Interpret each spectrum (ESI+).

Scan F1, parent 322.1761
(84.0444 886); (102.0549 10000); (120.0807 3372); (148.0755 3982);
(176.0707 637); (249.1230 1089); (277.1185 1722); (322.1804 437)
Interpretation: Ion C16H24N3O4+, likely [M+H]+ of C16H23N3O4; structure open. Class: Carboxylic acids and derivatives. Confidence 0.91. Retention time: 151 s.
Ranked candidates for C16H23N3O4 [M+H]+: CN(C)C(=O)C(Cc1ccccc1)NC(=O)C1NCC(O)C1O (in silico) (0.15) | CCNC(=O)C(Cc1ccccc1)NC(=O)C(N)CCC(=O)O (in silico) (0.03) | none of these (0.82)

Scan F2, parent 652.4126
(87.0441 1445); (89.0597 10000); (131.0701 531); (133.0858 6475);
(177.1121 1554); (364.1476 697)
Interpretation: Formula C28H58O15, ion [M+NH4]+. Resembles HO-PEG14-OH (O(CCOCCOCCO)CCOCCOCCOCCOCCOCCOCCOCCOCCOCCOCCO) but not peak for peak; possibly an isomer. Retention time: 161 s.

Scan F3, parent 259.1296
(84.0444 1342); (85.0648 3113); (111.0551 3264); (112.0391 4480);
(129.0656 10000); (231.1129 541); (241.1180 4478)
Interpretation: The ion is C11H19N2O5+. Confidence 0.97. Retention time: 151 s.

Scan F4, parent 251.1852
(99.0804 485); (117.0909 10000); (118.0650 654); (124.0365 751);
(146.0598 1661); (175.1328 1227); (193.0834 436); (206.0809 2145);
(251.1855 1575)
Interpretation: Fragments: 175.1328 C9H19O3+, 117.0909 C6H13O2+, 99.0804 C6H11O+. Ion C12H27O5+, likely [M+H]+ of C12H26O5; structure open. Class: Organooxygen compounds. Confidence 0.95. Retention time: 158 s.
Ranked candidates for C12H26O5 [M+H]+: CC(O)COCC(C)OC(C)COCC(C)O (0.29) | Tetrapropylene glycol, CC(O)COC(C)COC(C)COC(C)CO (0.18) | CC(O)COC(C)COCC(C)OCC(C)O (0.17) | 1-[2-[2-(2-hydroxypropoxy)propoxy]propoxy]propan-2-ol, CC(O)COCC(C)OCC(C)OCC(C)O (0.09) | 3-[3-[3-(3-hydroxypropoxy)propoxy]propoxy]propan-1-ol, OCCCOCCCOCCCOCCCO (0.09) | none of these (0.18)

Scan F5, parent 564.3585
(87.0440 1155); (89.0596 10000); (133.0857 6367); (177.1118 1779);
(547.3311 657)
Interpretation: Fragments: 133.0857 C6H13O3+, 89.0596 C4H9O2+. dodecaethylene glycol, C24H50O13, [M+NH4]+, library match (level 2). SMILES C(COCCO)OCCOCCOCCOCCOCCOCCOCCOCCOCCOCCO. Belongs to Organic oxygen compounds > Organooxygen compounds. Retention time: 153 s.

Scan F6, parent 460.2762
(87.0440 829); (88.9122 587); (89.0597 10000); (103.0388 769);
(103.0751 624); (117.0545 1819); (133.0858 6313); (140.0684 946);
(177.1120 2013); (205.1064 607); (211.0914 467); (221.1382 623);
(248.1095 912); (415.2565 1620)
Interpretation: Ion C19H42NO11+, likely [M+NH4]+ of C19H38O11; structure open. Confidence 0.91. Retention time: 159 s.
Ranked candidates for C19H38O11 [M+NH4]+: O=COCCOCCOCCOCCOCCOCCOCCOCCOCCO (in silico) (0.18) | O=C(O)CCOCCOCCOCCOCCOCCOCCOCCOCCO (0.12) | none of these (0.70)

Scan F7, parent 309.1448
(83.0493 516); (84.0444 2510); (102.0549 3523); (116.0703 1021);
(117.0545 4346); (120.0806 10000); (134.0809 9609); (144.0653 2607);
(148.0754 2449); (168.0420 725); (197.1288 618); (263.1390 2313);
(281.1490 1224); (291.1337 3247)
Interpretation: Ion C15H21N2O5+, likely [M+H]+ of C15H20N2O5; structure open. Class: Carboxylic acids and derivatives. Confidence 0.99. Retention time: 157 s.
Ranked candidates for C15H20N2O5 [M+H]+: COC(=O)CC(O)CNC(=O)C(Cc1ccccc1)NC=O (in silico) (0.08) | COC(=O)C(CCO)NC(=O)C(Cc1ccccc1)NC=O (in silico) (0.03) | none of these (0.89)

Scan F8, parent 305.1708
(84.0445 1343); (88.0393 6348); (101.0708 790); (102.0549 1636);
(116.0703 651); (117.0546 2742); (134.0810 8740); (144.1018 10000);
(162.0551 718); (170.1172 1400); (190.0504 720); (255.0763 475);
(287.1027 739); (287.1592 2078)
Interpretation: Fragments: 144.1018 C7H14NO2+, 134.0810 C5H12NO3+, 88.0393 C3H6NO2+. Ion C13H25N2O6+, likely [M+H]+ of C13H24N2O6; structure open. Confidence 0.84. Retention time: 162 s.

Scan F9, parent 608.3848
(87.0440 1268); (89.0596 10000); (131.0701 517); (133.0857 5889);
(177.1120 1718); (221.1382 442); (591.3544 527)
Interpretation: Tentative: HO-PEG13-OH (C26H54O14, [M+NH4]+), OCCOCCOCCOCCOCCOCCOCCOCCOCCOCCOCCOCCOCCO, or a close isomer. Retention time: 158 s.

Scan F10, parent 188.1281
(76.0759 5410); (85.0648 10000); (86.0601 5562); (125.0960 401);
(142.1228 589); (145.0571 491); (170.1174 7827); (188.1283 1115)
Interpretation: Ion C9H18NO3+, likely [M+H]+ of C9H17NO3; structure open. Confidence 0.95. Retention time: 164 s.

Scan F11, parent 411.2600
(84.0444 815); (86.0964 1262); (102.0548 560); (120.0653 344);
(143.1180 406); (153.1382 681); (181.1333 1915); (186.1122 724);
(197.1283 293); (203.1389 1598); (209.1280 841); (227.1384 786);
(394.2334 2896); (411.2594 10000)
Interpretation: Fragment formulas: 394.2334 C20H32N3O5+, 209.1280 C11H17N2O2+, 203.1389 C9H19N2O3+, 181.1333 C10H17N2O+, 86.0964 C5H12N+, 84.0444 C4H6NO+. C20H35N4O5+ fits the precursor and fragments; [M+H]+ of C20H34N4O5. Structure not assigned. Retention time: 153 s.

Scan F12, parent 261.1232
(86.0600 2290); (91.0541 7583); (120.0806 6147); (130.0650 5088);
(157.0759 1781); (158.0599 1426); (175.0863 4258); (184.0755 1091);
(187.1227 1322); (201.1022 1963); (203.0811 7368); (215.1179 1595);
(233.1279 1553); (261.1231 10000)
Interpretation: The ion is C14H17N2O3+. Class: Carboxylic acids and derivatives. Confidence 0.98. Retention time: 157 s.

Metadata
MS platform: Q Exactive
Study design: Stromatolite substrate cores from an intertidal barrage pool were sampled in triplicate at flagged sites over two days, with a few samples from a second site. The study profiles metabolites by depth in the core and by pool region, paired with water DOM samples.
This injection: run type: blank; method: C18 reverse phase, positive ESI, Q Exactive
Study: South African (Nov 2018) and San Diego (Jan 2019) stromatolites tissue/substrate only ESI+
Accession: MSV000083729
